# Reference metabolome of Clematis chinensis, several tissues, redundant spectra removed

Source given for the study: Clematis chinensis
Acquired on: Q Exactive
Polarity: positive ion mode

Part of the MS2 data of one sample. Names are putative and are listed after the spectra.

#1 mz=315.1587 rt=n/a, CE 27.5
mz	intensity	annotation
55.0550	1
69.0705	1
83.0133	1
91.0547	2
93.0705	1
109.1015	1
121.0649	6	C8H9O+ loss of C11H14O3
131.0491	4
134.0360	1
149.0596	3
159.0439	1
162.0311	13	C9H6O3+•
177.0548	2
190.0258	18	C10H6O4+•
191.0331	1
205.0494	100	C11H9O4+ loss of C8H14
206.0528	4
207.0656	1
213.0543	1
219.0649	10	C12H11O4+ loss of C7H12
233.0804	3
245.0804	2
247.0965	3
259.0962	3
315.1580	4	C19H23O4+ precursor
#2 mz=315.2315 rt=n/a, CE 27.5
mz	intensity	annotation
55.0550	10	C4H7+
57.0706	11	C4H9+
67.0547	5	C5H7+
69.0706	54	C5H9+
71.0862	3	C5H11+
79.0547	6	C6H7+
81.0705	10	C6H9+
83.0861	10	C6H11+
91.0547	8	C7H7+
93.0703	16	C7H9+
95.0859	10	C7H11+
97.1014	2
105.0703	8	C8H9+
107.0859	12	C8H11+
109.1015	3	C8H13+
117.0701	3	C9H9+ loss of C12H22O2
119.0854	7	C9H11+ loss of C12H20O2
121.1010	7	C9H13+ loss of C12H18O2
123.1165	2	C9H15+ loss of C12H16O2
131.0857	7	C10H11+ loss of C11H20O2
133.1011	5	C10H13+ loss of C11H18O2
135.1169	3	C10H15+ loss of C11H16O2
143.0852	6	C11H11+ loss of C10H20O2
145.1012	5	C11H13+ loss of C10H18O2
147.1168	4	C11H15+ loss of C10H16O2
149.1325	11	C11H17+ loss of C10H14O2
157.1010	5	C12H13+ loss of C9H18O2
163.1485	2	C12H19+ loss of C9H12O2
173.0967	3	C12H13O+ loss of C9H18O
185.1328	2	C14H17+ loss of C7H14O2
189.0909	2
191.1069	4	C12H15O2+ loss of C9H16
199.1478	2	C15H19+ loss of C6H12O2
219.2103	2	C16H27+ loss of C5H4O2
227.1425	2	C16H19O+ loss of C5H12O
315.2314	100	C21H31O2+ precursor
#3 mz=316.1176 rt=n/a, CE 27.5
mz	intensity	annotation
79.0548	8	C6H7+
105.0338	11	C7H5O+
106.0418	19	C7H6O+•
106.0653	10	C7H8N+
107.0494	9	C7H7O+
122.0602	22	C7H8NO+ loss of C10H10O4
123.0680	8
133.0284	100	C8H5O2+ loss of C9H13NO3
133.0524	9
134.0366	26	C8H6O2+•
134.0595	11	C8H8NO+ loss of C9H10O4
137.0595	12	C8H9O2+ loss of C9H9NO3
151.0627	39	C8H9NO2+•
153.0700	9
155.0853	14	C12H11+ loss of C5H7NO5
165.0550	17	C9H9O3+ loss of C8H9NO2
165.0701	77	C13H9+ loss of C4H9NO5
167.0856	21	C13H11+ loss of C4H7NO5
177.0696	11	C14H9+ loss of C3H9NO5
183.0804	47	C13H11O+ loss of C4H7NO4
193.0640	40	C14H9O+ loss of C3H9NO4
194.0723	22	C14H10O+•
195.0802	28	C14H11O+ loss of C3H7NO4
197.0593	20	C13H9O2+ loss of C4H9NO3
199.0758	9	C13H11O2+ loss of C4H7NO3
209.0958	9	C15H13O+ loss of C2H5NO4
210.0918	9	C14H12NO+ loss of C3H6O4
211.0751	91	C14H11O2+ loss of C3H7NO3
221.0595	77	C15H9O2+ loss of C2H9NO3
238.0857	31	C15H12NO2+ loss of C2H6O3
239.0699	97	C15H11O3+ loss of C2H7NO2
249.0536	10
253.0859	21	C16H13O3+ loss of CH5NO2
267.0650	43	C16H11O4+ loss of CH7NO
285.0760	8	C16H13O5+ loss of CH5N
316.1181	85	C17H18NO5+ precursor
#4 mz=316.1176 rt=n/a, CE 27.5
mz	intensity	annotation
79.0549	12	C6H7+
105.0336	9	C7H5O+
106.0415	21	C7H6O+•
106.0654	12	C7H8N+
122.0601	24	C7H8NO+ loss of C10H10O4
123.0682	13	C7H9NO+•
133.0283	100	C8H5O2+ loss of C9H13NO3
133.0513	11
134.0361	34	C8H6O2+•
134.0598	14	C8H8NO+ loss of C9H10O4
137.0596	10	C8H9O2+ loss of C9H9NO3
150.0550	9	C8H8NO2+ loss of C9H10O3
151.0628	48	C8H9NO2+•
155.0851	11	C12H11+ loss of C5H7NO5
165.0548	22	C9H9O3+ loss of C8H9NO2
165.0700	74	C13H9+ loss of C4H9NO5
166.0772	8
167.0854	23	C13H11+ loss of C4H7NO5
177.0691	12
183.0803	43	C13H11O+ loss of C4H7NO4
193.0640	30
194.0720	23	C14H10O+•
195.0802	31	C14H11O+ loss of C3H7NO4
197.0596	16	C13H9O2+ loss of C4H9NO3
209.0965	12	C15H13O+ loss of C2H5NO4
210.0914	15	C14H12NO+ loss of C3H6O4
211.0752	73	C14H11O2+ loss of C3H7NO3
220.0756	10	C15H10NO+ loss of C2H8O4
221.0594	88	C15H9O2+ loss of C2H9NO3
225.0910	8	C15H13O2+ loss of C2H5NO3
238.0858	48	C15H12NO2+ loss of C2H6O3
239.0698	80	C15H11O3+ loss of C2H7NO2
249.0538	10	C16H9O3+ loss of CH9NO2
253.0856	28	C16H13O3+ loss of CH5NO2
267.0651	34	C16H11O4+ loss of CH7NO
316.1178	95	C17H18NO5+ precursor
#5 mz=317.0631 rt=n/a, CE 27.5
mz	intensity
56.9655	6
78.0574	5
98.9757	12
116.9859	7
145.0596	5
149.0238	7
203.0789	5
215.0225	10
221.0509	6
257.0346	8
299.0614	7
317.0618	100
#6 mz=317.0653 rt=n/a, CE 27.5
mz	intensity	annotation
81.0703	1
110.0364	3
136.0153	2
137.0233	6	C7H5O3+ loss of C9H8O4
153.0183	3	C7H5O4+ loss of C9H8O3
193.0126	1	C9H5O5+ loss of C7H8O2
200.0465	3
204.0417	2
205.0497	3
217.0494	1
228.0414	9	C13H8O4+•
229.0493	5	C13H9O4+ loss of C3H4O3
245.0444	4	C13H9O5+ loss of C3H4O2
246.0499	1
256.0371	1
257.0443	3	C14H9O5+ loss of C2H4O2
271.0960	1
273.0394	2	C14H9O6+ loss of C2H4O
274.0470	10	C14H10O6+•
281.0804	1
285.0388	4	C15H9O6+ loss of CH4O
299.0917	2
301.0338	33	C15H9O7+ loss of CH4
302.0415	80	C15H10O7+•
303.0451	4
317.0650	100	C16H13O7+ precursor
#7 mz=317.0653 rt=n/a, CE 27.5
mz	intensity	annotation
65.0393	1
67.0549	1	C5H7+
69.0341	1	C4H5O+
71.0498	1
81.0705	1
92.0261	4	C6H4O+•
93.0339	3	C6H5O+
93.0703	1
107.0493	1
121.0287	2	C7H5O2+ loss of C9H8O5
126.0310	1
139.0389	2	C7H7O3+ loss of C9H6O4
151.0392	2	C8H7O3+ loss of C8H6O4
153.0181	16	C7H5O4+ loss of C9H8O3
165.0182	1	C8H5O4+ loss of C8H8O3
201.0545	2	C12H9O3+ loss of C4H4O4
203.0335	1	C11H7O4+ loss of C5H6O3
205.0493	3	C11H9O4+ loss of C5H4O3
217.0493	3	C12H9O4+ loss of C4H4O3
218.0570	1
219.0284	1
228.0416	4	C13H8O4+•
229.0493	7	C13H9O4+ loss of C3H4O3
231.0282	1	C12H7O5+ loss of C4H6O2
245.0443	4	C13H9O5+ loss of C3H4O2
246.0518	3	C13H10O5+•
257.0440	5	C14H9O5+ loss of C2H4O2
260.0313	1
271.0958	3
273.0390	4	C14H9O6+ loss of C2H4O
274.0465	7	C14H10O6+•
285.0389	8	C15H9O6+ loss of CH4O
299.0903	3
302.0416	21	C15H10O7+•
303.0434	1
317.0650	100	C16H13O7+ precursor
#8 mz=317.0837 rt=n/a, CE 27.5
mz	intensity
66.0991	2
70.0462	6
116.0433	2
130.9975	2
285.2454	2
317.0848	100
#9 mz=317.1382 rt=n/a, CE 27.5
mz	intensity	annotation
61.0293	10	C2H5O2+
97.0288	23	C5H5O2+
107.0494	58	C7H7O+
121.0286	20	C7H5O2+ loss of C11H16O3
141.0696	11	C11H9+ loss of C7H12O5
145.0648	10	C10H9O+ loss of C8H12O4
153.0181	27	C7H5O4+ loss of C11H16O
159.0802	15	C11H11O+ loss of C7H10O4
161.0595	14	C10H9O2+ loss of C8H12O3
169.0643	12	C12H9O+ loss of C6H12O4
173.0599	9	C11H9O2+ loss of C7H12O3
184.0516	9
185.0596	56	C12H9O2+ loss of C6H12O3
186.0669	8
187.0753	21	C12H11O2+ loss of C6H10O3
197.0595	9	C13H9O2+ loss of C5H12O3
199.0751	11	C13H11O2+ loss of C5H10O3
203.1066	59	C13H15O2+ loss of C5H6O3
205.0490	9	C11H9O4+ loss of C7H12O
211.0765	8	C14H11O2+ loss of C4H10O3
211.1107	9
212.0829	13	C14H12O2+•
215.1069	9	C14H15O2+ loss of C4H6O3
227.1064	100	C15H15O2+ loss of C3H6O3
228.0420	9
229.0491	11	C13H9O4+ loss of C5H12O
229.1220	29	C15H17O2+ loss of C3H4O3
239.1055	14
253.1229	12	C17H17O2+ loss of CH2O2 + H2O
257.1170	53	C16H17O3+ loss of C2H4O2
274.0471	10
281.1172	17	C18H17O3+ loss of 2 H2O
285.0393	12
299.1278	20	C18H19O4+ loss of H2O
302.0414	36
317.1378	54	C18H21O5+ precursor
#10 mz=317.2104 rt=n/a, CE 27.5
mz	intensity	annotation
55.0550	5	C4H7+
57.0343	9	C3H5O+
57.0707	5	C4H9+
67.0550	23	C5H7+
69.0341	4	C4H5O+
69.0707	6	C5H9+
79.0549	5	C6H7+
81.0340	42	C5H5O+
81.0704	21	C6H9+
88.0764	4
91.0549	7	C7H7+
93.0704	9	C7H9+
95.0496	57	C6H7O+
95.0859	12	C7H11+
105.0700	13	C8H9+
107.0858	6	C8H11+
109.0650	11	C7H9O+
109.1015	14	C8H13+
119.0855	13	C9H11+ loss of C11H18O3
121.1014	6	C9H13+ loss of C11H16O3
123.0442	9	C7H7O2+ loss of C13H22O
123.0805	8	C8H11O+ loss of C12H18O2
123.1171	31	C9H15+ loss of C11H14O3
133.1015	7	C10H13+ loss of C10H16O3
135.0804	5	C9H11O+ loss of C11H18O2
137.1330	6	C10H17+ loss of C10H12O3
145.0654	4	C10H9O+ loss of C10H20O2
145.1013	4	C11H13+ loss of C9H16O3
147.1169	5	C11H15+ loss of C9H14O3
159.1174	6	C12H15+ loss of C8H14O3
161.1327	4	C12H17+ loss of C8H12O3
165.1276	8	C11H17O+ loss of C9H12O2
205.1592	8	C14H21O+ loss of C6H8O2
281.1894	4	C20H25O+ loss of 2 H2O
299.1995	11	C20H27O2+ loss of H2O
317.2097	100	C20H29O3+ precursor
#11 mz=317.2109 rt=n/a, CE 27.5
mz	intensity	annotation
52.0344	3
55.0550	3
67.0549	4
69.0341	3
69.0702	4	C5H9+
78.0251	2
79.0548	4
81.0706	4	C6H9+
91.0547	8	C7H7+
93.0704	12	C7H9+
95.0496	100	C6H7O+
95.0860	6	C7H11+
98.9758	5
105.0701	11	C8H9+
107.0858	18	C8H11+
109.0653	3
116.9861	4
119.0856	5	C9H11+ loss of C11H18O3
121.0648	7	C8H9O+ loss of C12H20O2
121.1014	22	C9H13+ loss of C11H16O3
123.1174	5	C9H15+ loss of C11H14O3
131.0854	8	C10H11+ loss of C10H18O3
133.1012	3
135.0808	2
147.1162	3
149.0961	9	C10H13O+ loss of C10H16O2
150.9686	2
159.0805	15	C11H11O+ loss of C9H18O2
167.1067	39	C10H15O2+ loss of C10H14O
175.1113	5	C12H15O+ loss of C8H14O2
177.0913	5	C11H13O2+ loss of C9H16O
233.1535	6	C15H21O2+ loss of C5H8O
259.1682	4
288.9198	5
299.1999	7	C20H27O2+ loss of H2O
317.2107	9	C20H29O3+ precursor
#12 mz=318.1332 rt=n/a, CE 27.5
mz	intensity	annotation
68.0502	3
69.0581	1
70.0658	100	C4H8N+
79.0549	2
81.0704	2
91.0546	2
93.0703	2
105.0702	1
106.0652	3
107.0492	1
120.0808	1
121.0649	2
129.0699	1
134.0598	8	C8H8NO+ loss of C9H12O4
134.0963	4
141.0700	2
148.0756	3
150.0547	1
152.0700	2
185.1066	3
203.1173	1
214.1225	1
230.1171	43	C14H16NO2+ loss of C3H4O3
231.1191	2
236.1070	3
240.1011	2
241.1087	1
254.1175	4
258.1123	5	C15H16NO3+ loss of C2H4O2
259.1185	1
276.1225	26	C15H18NO4+ loss of C2H2O
277.1258	1
282.1125	2
300.1226	13	C17H18NO4+ loss of H2O
301.1889	2
318.1329	71	C17H20NO5+ precursor
#13 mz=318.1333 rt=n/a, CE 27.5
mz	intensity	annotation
70.0658	16	C4H8N+
86.0970	2
91.0547	6	C7H7+
93.0700	2
97.0288	2
105.0702	3
120.0808	2
129.0699	1
134.0963	6	C9H12N+ loss of C8H8O5
148.0755	1
150.0545	2
152.0705	4	C8H10NO2+ loss of C9H10O3
158.0955	2
160.1119	4	C11H14N+ loss of C6H6O5
172.1119	2
196.1114	1
202.1230	2
210.1271	2
212.1068	2
228.1376	1
230.1172	88	C14H16NO2+ loss of C3H4O3
231.1210	4
238.1221	2
240.1012	5	C15H14NO2+ loss of C2H6O3
242.1171	2
254.1174	5	C16H16NO2+ loss of CH2O2 + H2O
256.1328	14	C16H18NO2+ loss of CH2O3
258.1123	9	C15H16NO3+ loss of C2H4O2
259.1205	2
274.1431	2
276.1226	33	C15H18NO4+ loss of C2H2O
277.1261	2
282.1124	3
300.1227	17	C17H18NO4+ loss of H2O
301.1217	1
318.1330	100	C17H20NO5+ precursor
#14 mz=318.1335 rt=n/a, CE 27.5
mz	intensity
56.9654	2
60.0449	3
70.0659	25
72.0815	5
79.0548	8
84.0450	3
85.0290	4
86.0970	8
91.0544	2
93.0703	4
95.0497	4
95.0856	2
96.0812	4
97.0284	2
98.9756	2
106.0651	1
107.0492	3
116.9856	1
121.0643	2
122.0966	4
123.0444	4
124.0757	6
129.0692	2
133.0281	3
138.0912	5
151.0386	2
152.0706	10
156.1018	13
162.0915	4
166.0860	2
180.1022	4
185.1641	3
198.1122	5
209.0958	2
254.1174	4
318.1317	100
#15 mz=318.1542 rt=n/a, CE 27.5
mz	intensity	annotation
57.0341	1
61.0291	2
69.0341	3
71.0497	2
81.0340	2
82.0655	2
83.0734	5
84.0449	2
85.0289	6	C4H5O2+
86.0969	1
93.0702	1
95.0857	2
96.0446	3
96.0812	3
97.0288	4
97.0527	3
97.0651	1
100.0758	1
110.0601	7	C6H8NO+
110.0965	4
113.0837	2
121.0649	2
126.0913	7	C7H12NO+ loss of C7H12O6
127.0390	2
130.0498	3
138.0912	21	C8H12NO+ loss of C6H12O6
139.0387	5	C7H7O3+ loss of C7H17NO4
139.0752	2
140.1066	2
147.0756	1
156.1017	100	C8H14NO2+ loss of C6H10O5
157.1063	3
174.1123	30	C8H16NO3+ loss of C6H8O4
191.0336	2
277.1292	2
318.1571	2	C14H24NO7+ precursor
#16 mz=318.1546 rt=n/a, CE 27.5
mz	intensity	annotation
57.0343	8	C3H5O+
61.0293	12	C2H5O2+
69.0341	19	C4H5O+
70.0658	15
72.0816	9
79.0549	3
81.0342	9	C5H5O+
82.0656	3
85.0290	100	C4H5O2+
91.0395	8	C3H7O3+
91.0549	6	C7H7+
93.0702	6	C7H9+
97.0288	22	C5H5O2+
99.0444	5	C5H7O2+
103.0543	3
109.0288	9	C6H5O2+
113.0839	9
121.0649	82	C8H9O+ loss of C6H15NO6
122.0684	4
124.0760	3
127.0391	19	C6H7O3+ loss of C8H17NO4
133.0293	3
145.0494	38	C6H9O4+ loss of C8H15NO3
152.0710	3
159.0803	3
163.0602	6	C6H11O5+ loss of C8H13NO2
166.0858	5	C9H12NO2+ loss of C5H12O5
174.1123	36	C8H16NO3+ loss of C6H8O4
179.0706	3
187.0751	15	C12H11O2+ loss of C2H13NO5
201.1241	3
205.0862	9	C12H13O3+ loss of C2H11NO4
229.0857	5	C14H13O3+ loss of H11NO4
247.0971	5	C14H15O4+ loss of H9NO3
254.1192	3
265.1070	3
#17 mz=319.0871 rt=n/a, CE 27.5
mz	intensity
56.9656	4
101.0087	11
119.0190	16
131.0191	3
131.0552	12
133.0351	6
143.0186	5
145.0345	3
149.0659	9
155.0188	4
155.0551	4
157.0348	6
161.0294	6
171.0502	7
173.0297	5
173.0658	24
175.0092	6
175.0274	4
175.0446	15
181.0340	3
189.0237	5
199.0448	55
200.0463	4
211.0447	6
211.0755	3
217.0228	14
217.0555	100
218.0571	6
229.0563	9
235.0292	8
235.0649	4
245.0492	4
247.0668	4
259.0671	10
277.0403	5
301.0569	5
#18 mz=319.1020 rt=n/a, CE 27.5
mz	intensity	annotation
55.0188	2
69.0341	4	C4H5O+
70.0658	3
83.0496	3
85.0290	8	C4H5O2+
97.0290	4
98.9761	5
106.9574	2
111.0444	16	C6H7O2+
116.0710	3
116.9857	2
127.0389	3
157.0495	100	C7H9O4+ loss of C6H10O5
177.0073	3
201.0871	3
238.0866	4
284.0906	2
301.1201	2
302.1361	3

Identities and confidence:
1 (315.1587): The ion is C19H23O4+. Likely class: Coumarins and derivatives. Confidence 0.99.
2 (315.2315): The ion is C21H31O2+.
3 (316.1176): Likely formula C17H17NO5 ([M+H]+, ion C17H18NO5+). Confidence 0.87.
4 (316.1176): Likely formula C17H17NO5 ([M+H]+, ion C17H18NO5+).
5 (317.0631): Not annotated.
6 (317.0653): Neutral formula C16H12O7 ([M+H]+); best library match 3-O-methylquercetin, SMILES c1(-c2ccc(O)c(O)c2)oc2cc(O)cc(O)c2c(=O)c1OC. Alternative with the same formula: Azaleatin (COc1cc(O)cc2oc(-c3ccc(O)c(O)c3)c(O)c(=O)c12). (Phenylpropanoids and polyketides / Flavonoids)
7 (317.0653): The ion is C16H13O7+. Likely class: Flavonoids. Confidence 1.00.
8 (317.0837): Unassigned.
9 (317.1382): The ion is C18H21O5+.
10 (317.2104): Likely formula C20H28O3 ([M+H]+, ion C20H29O3+).
11 (317.2109): The ion is C20H29O3+.
12 (318.1332): The ion is C17H20NO5+.
13 (318.1333): The ion is C17H20NO5+. Confidence 0.97.
14 (318.1335): Unknown.
15 (318.1542): Likely formula C14H23NO7 ([M+H]+, ion C14H24NO7+). Confidence 0.95.
16 (318.1546): The ion is C14H24NO7+. Likely class: Organooxygen compounds. Confidence 1.00.
17 (319.0871): Not annotated.
18 (319.1020): Likely formula C13H18O9 ([M+H]+, ion C13H19O9+).
